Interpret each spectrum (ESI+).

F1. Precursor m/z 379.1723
379.1727 ... 999 C18H28NaO7+ (precursor)
319.1505 ... 951 C16H24NaO5+ loss of C2H4O2
237.1479 ... 471 C14H21O3+
121.1011 ... 319 C9H13+
177.1271 ... 282 C12H17O+
321.1703 ... 266 C18H25O5+ loss of H3NaO2
320.1525 ... 240
79.0549 ... 149 C6H7+
161.1304 ... 144
301.1635 ... 125 C15H25O6+ loss of C3H3NaO
259.1270 ... 121
93.0703 ... 114 C7H9+
105.0698 ... 107 C8H9+
241.1412 ... 83 C11H22NaO4+
179.1415 ... 73
238.1469 ... 69
135.1169 ... 65 C10H15+
159.1153 ... 62
122.1042 ... 54
322.1689 ... 50
107.0851 ... 47 C8H11+
119.0853 ... 43 C9H11+
121.0672 ... 40
263.1276 ... 40 C15H19O4+
239.1643 ... 40 C14H23O3+
133.0949 ... 38
86.0636 ... 36
360.7423 ... 36
85.0648 ... 35
129.0680 ... 34
162.1345 ... 32
227.1996 ... 31
Ion C18H28NaO7+, likely [M+Na]+ of C18H28O7; structure open. (p = 0.96). RT = 3.2 min

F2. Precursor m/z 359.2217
359.2227 ... 999 C22H31O4+ (precursor)
313.2169 ... 375 C21H29O2+ loss of CH2O2
177.1264 ... 203 C12H17O+
109.0655 ... 190 C7H9O+
121.1018 ... 190 C9H13+
93.0704 ... 173 C7H9+
295.2032 ... 170
97.0652 ... 128 C6H9O+
123.0813 ... 119
237.1513 ... 107
133.0995 ... 106
159.1156 ... 103 C12H15+
178.1308 ... 97
119.0841 ... 90
255.1746 ... 79 C18H23O+
81.0696 ... 75 C6H9+
109.1001 ... 70 C8H13+
79.0548 ... 65 C6H7+
187.1445 ... 63
91.0546 ... 61 C7H7+
171.1213 ... 58
135.1153 ... 57
357.2214 ... 57
277.2003 ... 57
203.1417 ... 55 C14H19O+
147.1167 ... 52 C11H15+
179.1476 ... 46
105.0685 ... 42
130.0771 ... 42 C10H10+•
95.0839 ... 41
161.1303 ... 41
314.2195 ... 39
201.1271 ... 38 C14H17O+
147.0794 ... 37 C10H11O+
241.1590 ... 36 C17H21O+
107.0866 ... 35
Composition C22H31O4+; not identified further. (p = 0.99). RT = 3.1 min.
Candidates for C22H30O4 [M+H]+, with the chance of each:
CC1CC2C3CCC4=CC(=O)CCC4(C)C3CCC2(C)C1C(=O)C(=O)O (0.15)
CC1CC2C(CCC3(C)C(C(=O)C(=O)O)CCC23)C2(C)CCC(=O)C=C12 (0.08)
CC(=O)OC(=O)C1CCC2C3CCC4=CC(=O)CCC4(C)C3CCC12C (0.07)
CC12CCC(=O)C=C1CCC1C2CCC2(C)C(C=COC(=O)O)CCC12 (0.05)
something else (0.65)

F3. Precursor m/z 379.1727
379.1720 ... 999 C18H28NaO7+ (precursor)
319.1501 ... 767 C16H24NaO5+ loss of C2H4O2
321.1671 ... 594
121.1005 ... 522 C9H13+
177.1271 ... 341 C12H17O+
237.1461 ... 272 C12H22NaO3+
93.0702 ... 204 C7H9+
161.1329 ... 184 C12H17+
301.1636 ... 116 C15H25O6+ loss of C3H3NaO
320.1541 ... 92
79.0533 ... 82 C6H7+
162.1330 ... 82
135.1160 ... 82 C10H15+
261.1432 ... 74
241.1404 ... 73 C11H22NaO4+
259.1271 ... 72
159.1153 ... 56
323.1459 ... 55 C15H24NaO6+ loss of C3H4O
81.0724 ... 55
105.0703 ... 52 C8H9+
91.0548 ... 48 C7H7+
131.0842 ... 48 C10H11+
178.1284 ... 48
260.1329 ... 48
95.0501 ... 47
179.1407 ... 45 C10H20NaO+
238.1437 ... 42
377.1738 ... 42
95.0840 ... 38
107.0849 ... 38 C8H11+
135.0766 ... 38
322.1591 ... 36
139.1062 ... 34
97.0630 ... 32 C4H10NaO+
181.1455 ... 32
105.0432 ... 31
Ion C18H28NaO7+, likely [M+Na]+ of C18H28O7; structure open. Class: Carboxylic acids and derivatives. (p = 0.95). RT = 3.2 min

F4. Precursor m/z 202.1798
174.1842 ... 999 C10H24NO+ loss of CO
202.1786 ... 925 C11H24NO2+ (precursor)
184.1684 ... 329 C11H22NO+ loss of H2O
185.1714 ... 40
156.1768 ... 39
161.0542 ... 39
109.0990 ... 38
86.0598 ... 34
Ion C11H24NO2+, likely [M+H]+ of C11H23NO2; structure open. (p = 0.96). RT = 3.2 min.
Candidates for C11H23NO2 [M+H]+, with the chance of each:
CCCCCCCCN(C=O)CCO (in silico) (0.18)
something else (0.82)

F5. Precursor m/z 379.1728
379.1730 ... 999 C18H28NaO7+ (precursor)
319.1501 ... 575 C16H24NaO5+ loss of C2H4O2
237.1473 ... 233 C14H21O3+
121.1001 ... 193 C9H13+
177.1259 ... 140
79.0543 ... 114 C6H7+
321.1656 ... 110 C16H26NaO5+ loss of C2H2O2
93.0701 ... 107 C7H9+
259.1296 ... 81 C14H20NaO3+
133.1009 ... 69 C10H13+
135.1161 ... 61 C10H15+
238.1501 ... 51
238.1676 ... 50
122.1049 ... 42
301.1638 ... 40 C15H25O6+ loss of C3H3NaO
320.1606 ... 40
178.1305 ... 35
119.0840 ... 33
105.0701 ... 29 C8H9+
303.1873 ... 25
129.0668 ... 24
325.9191 ... 23
178.2259 ... 22
239.1575 ... 22
199.1080 ... 20
148.0862 ... 20
107.0860 ... 19
123.1087 ... 19
371.6769 ... 19
376.7534 ... 19
215.9689 ... 18
125.0577 ... 18
181.1220 ... 18
159.1106 ... 17
302.1640 ... 17
306.1989 ... 17
Ion C18H28NaO7+, likely [M+Na]+ of C18H28O7; structure open. Class: Carboxylic acids and derivatives. (p = 0.96). RT = 3.1 min

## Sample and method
Sample origin: Homo sapiens
Instrument: maXis
Sample: treatment: diet with fewer than 10 types of plants; method: maXis QTOF LC-MS
Dataset: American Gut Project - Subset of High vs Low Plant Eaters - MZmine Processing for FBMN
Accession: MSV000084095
